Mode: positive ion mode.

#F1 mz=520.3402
98.984 2.2
104.107 22.7 C5H14NO+
105.113 3.3
125.000 32.2 C2H6O4P+
147.120 2.3
166.065 4.9 C12H8N+
184.074 100.0 C5H15NO4P+
185.078 8.6
240.092 2.5
259.111 2.2
319.189 3.0
335.220 2.6
337.272 2.5
338.281 2.2
359.220 2.1
379.162 2.2
424.299 3.1
501.329 2.4
502.329 6.4 C26H49NO6P+
517.307 3.3
518.296 2.9
518.387 2.3
520.335 13.1 precursor
LPC 18:2, C26H50NO7P, [M+H]+; lysophosphatidylcholine by its class-specific fragments. Double-bond position and branching are not determined. RT = 324 s

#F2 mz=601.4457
90.981 5.0
106.073 5.3
119.090 4.9
126.098 5.4
159.114 5.5
165.096 6.3
167.113 9.6
190.970 5.1
195.103 11.7
197.966 5.4
221.872 6.0
241.036 5.8
259.745 4.8
261.221 5.2 C18H29O+
265.964 6.1
291.209 5.9
317.175 100.0 C19H25O4+
318.179 14.1
319.187 10.6
343.222 6.3
375.175 5.1
387.245 5.4
467.181 5.0
577.676 5.8
597.501 5.2
599.349 5.3
599.438 9.9
601.445 22.7 precursor
Composition C37H61O6+; not identified further. (p = 0.90). RT = 516 s

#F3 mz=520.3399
98.984 3.1
104.108 13.5
105.066 4.3
125.000 21.1 C2H6O4P+
126.008 2.7
147.118 4.1 C11H15+
173.106 2.7
184.073 100.0 C5H15NO4P+
185.075 12.8
186.081 3.3
251.155 3.6
258.108 2.7
267.159 3.3
305.170 3.8
315.195 3.6
319.165 2.7
319.191 3.3
337.273 3.1
362.201 3.5
383.200 2.7
438.289 2.8
461.322 3.2
463.306 3.2
502.322 6.4
517.310 2.9
517.382 3.6
518.326 4.3
520.335 9.3 precursor
lysophosphatidylcholine; LPC 18:2; C26H50NO7P; [M+H]+. Double-bond position and branching are not determined. RT = 327 s

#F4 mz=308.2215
91.056 10.7
92.113 10.7
94.067 15.3
122.060 55.8 C7H8NO+
123.068 49.1 C7H9NO+•
135.063 12.7
136.076 42.4 C8H10NO+
137.082 11.3
149.084 8.7
150.091 12.7 C9H12NO+
158.109 8.4
162.092 11.3 C10H12NO+
164.114 8.2
176.100 14.0
178.117 11.7
178.139 9.0
179.130 27.9 C11H17NO+•
180.136 13.0
192.138 38.5 C12H18NO+
193.140 24.7
196.090 8.0
206.156 8.4
246.193 8.6
261.124 8.4
262.214 19.0
290.210 100.0 C18H28NO2+
291.213 17.2
308.220 95.4 precursor
Ion C18H30NO3+, likely [M+H]+ of C18H29NO3; structure open. (p = 0.96). RT = 232 s

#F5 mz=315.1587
53.955 3.1
68.036 3.3
97.022 3.2
103.051 7.2
105.032 4.8
105.068 15.2
106.073 5.0
107.049 100.0 C7H7O+
108.054 8.0
115.057 4.0
121.032 3.3
121.068 3.4
131.056 6.9
131.083 3.3
133.065 22.2 C9H9O+
141.067 5.0
142.075 6.3
143.080 5.9
149.064 4.0
151.051 4.7
152.056 3.3
174.063 3.5
178.083 4.4
201.159 3.1
211.081 3.4
219.076 7.8
227.079 3.2
260.104 3.4
Ion C19H23O4+, likely [M+H]+ of C19H22O4; structure open. (p = 0.91). RT = 211 s.
Candidates for C19H22O4 [M+H]+, with the chance of each: Platyphyllonol, O=C(CCc1ccc(O)cc1)CC(O)CCc1ccc(O)cc1 (0.14); none of these (0.86)

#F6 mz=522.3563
93.071 8.2
104.107 20.8 C5H14NO+
119.057 7.0
125.002 23.0
139.116 10.2
149.868 6.5
157.110 7.5
162.094 6.7
164.078 6.8
166.064 24.1 C12H8N+
174.102 7.0
177.129 6.7
181.054 7.0
184.074 100.0 C5H15NO4P+
185.081 15.5 C9H13O4+
185.112 7.3
257.193 9.2
259.292 6.8
327.193 9.6 C14H32O6P+
339.297 9.2
349.197 11.5
354.153 8.1
365.134 9.2
472.333 6.6
498.166 6.7
504.332 9.0
519.320 8.8
520.341 12.0
lysophosphatidylcholine; LPC 18:1; C26H52NO7P; [M+H]+. RT = 343 s

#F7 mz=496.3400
49.992 8.5
65.911 8.8
104.104 14.7
105.067 7.6
118.042 9.3
125.002 35.2
145.108 9.0
151.088 7.9
154.969 7.9
159.121 8.0
175.090 9.9
181.127 8.7
184.074 100.0 C5H15NO4P+
195.072 8.0
233.195 8.0
235.141 9.3
261.107 13.1
265.079 8.2
281.220 8.8
281.303 8.8
288.165 8.7
316.156 7.7
339.208 9.1
367.174 8.3
419.369 7.9
439.314 9.6
476.531 8.2
494.320 11.0
Composition C24H51NO7P+; not identified further. Likely class: Glycerophospholipids. (p = 0.98). RT = 331 s

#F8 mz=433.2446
97.101 15.2 C7H13+
105.070 3.8
107.086 17.4 C8H11+
108.088 3.2
109.065 2.8
109.101 3.3
119.084 3.0
125.095 19.5 C8H13O+
126.101 5.7
135.080 5.6 C9H11O+
143.103 2.9
151.075 3.1
153.093 8.0
171.101 45.9 C9H15O3+
172.104 4.2
180.104 2.9
191.112 3.1
227.128 100.0 C12H19O4+
228.132 9.6
245.138 46.6 C12H21O5+
246.139 3.9
397.221 7.1 C21H33O7+
398.228 4.1
401.192 2.8
415.231 6.6 C21H35O8+
416.236 10.2
417.247 7.3
431.265 7.5
Best ion formula, uncertain: C21H37O9+. RT = 263 s

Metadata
Species named by the depositors: Homo sapiens
MS platform: maXis
Preparation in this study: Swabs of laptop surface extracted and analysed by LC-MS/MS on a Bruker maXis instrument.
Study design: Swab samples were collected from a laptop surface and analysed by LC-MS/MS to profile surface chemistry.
Sample metadata: material: laptop surface swab; setting: laptop surface
Dataset: laptop v3
